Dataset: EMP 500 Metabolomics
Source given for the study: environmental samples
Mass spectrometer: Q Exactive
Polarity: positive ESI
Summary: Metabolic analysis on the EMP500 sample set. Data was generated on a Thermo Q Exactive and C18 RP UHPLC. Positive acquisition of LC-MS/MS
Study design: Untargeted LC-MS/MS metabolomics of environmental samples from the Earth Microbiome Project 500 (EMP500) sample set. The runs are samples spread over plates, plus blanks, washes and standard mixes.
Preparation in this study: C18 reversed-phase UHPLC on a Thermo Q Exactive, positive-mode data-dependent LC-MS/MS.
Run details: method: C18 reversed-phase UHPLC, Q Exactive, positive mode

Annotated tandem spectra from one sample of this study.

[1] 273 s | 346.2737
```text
> 62.060[100%] C2H8NO+
> 67.055[19%] C5H7+
> 79.054[17%] C6H7+
> 81.070[20%] C6H9+
> 91.054[17%] C7H7+
> 93.070[24%] C7H9+
> 95.085[16%] C7H11+
> 105.070[15%] C8H9+
> 107.085[16%] C8H11+
> 119.085[18%] C9H11+
> 121.101[11%] C9H13+
> 131.086[18%] C10H11+
> 133.101[16%] C10H13+
> 145.101[11%] C11H13+
```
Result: Fragments are those of a N-acylethanolamine. Mass fits NAE 20:5, C22H35NO2, as [M+H]+.

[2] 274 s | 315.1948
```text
> 67.055[29%] C5H7+
> 71.049[90%] C4H7O+
> 79.054[48%] C6H7+
> 87.044[39%] C4H7O2+
> 91.054[35%] C7H7+
> 93.070[32%] C7H9+
> 105.070[33%] C8H9+
> 107.049[44%] C7H7O+
> 107.085[22%] C8H11+
> 113.060[100%] C6H9O2+
> 117.070[37%] C9H9+
> 129.070[22%] C10H9+
> 131.049[27%] C9H7O+
> 131.085[40%] C10H11+
```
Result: Composition C20H27O3+; not identified further. Confidence 1.00.

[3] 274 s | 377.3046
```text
> 69.071[8%]
> 81.070[9%] C6H9+
> 83.086[7%] C6H11+
> 95.085[10%] C7H11+
> 119.086[8%] C9H11+
> 122.978[6%]
> 133.101[6%] C10H13+
> 161.132[7%] C12H17+
> 175.148[6%] C13H19+
> 191.143[8%] C13H19O+
> 331.299[41%] C23H39O+
> 359.197[9%]
> 359.295[100%] C24H39O2+
> 360.298[12%]
```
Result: Likely formula C24H40O3 ([M+H]+, ion C24H41O3+). Confidence 0.70.
Structure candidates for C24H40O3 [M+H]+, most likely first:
- CCCCCc1oc(C=CCCCCCCCCCCC(=O)O)c(C)c1C (in silico), p=0.12
- other, p=0.88

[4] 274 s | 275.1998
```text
> 69.070[4%] C5H9+
> 95.085[5%] C7H11+
> 111.080[22%] C7H11O+
> 123.080[7%] C8H11O+
> 135.080[16%] C9H11O+
> 159.117[5%] C12H15+
> 171.117[9%] C13H15+
> 181.122[14%] C11H17O2+
> 191.143[100%] C13H19O+
> 192.146[6%]
> 199.148[4%] C15H19+
> 217.159[5%] C15H21O+
> 257.190[5%] C18H25O+
> 275.200[31%] precursor
```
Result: Composition C18H27O2+; not identified further. Confidence 1.00.

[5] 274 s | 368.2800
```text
> 69.070[52%] C5H9+
> 71.086[90%] C5H11+
> 81.070[74%] C6H9+
> 91.054[80%] C7H7+
> 93.070[82%] C7H9+
> 99.080[71%] C6H11O+
> 105.070[59%] C8H9+
> 117.070[95%] C9H9+
> 119.086[53%] C9H11+
> 131.085[100%] C10H11+
> 133.101[63%] C10H13+
> 143.086[52%] C11H11+
> 169.101[55%] C13H13+
> 349.273[73%]
```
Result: Composition C21H38NO4+; not identified further. Confidence 0.99.
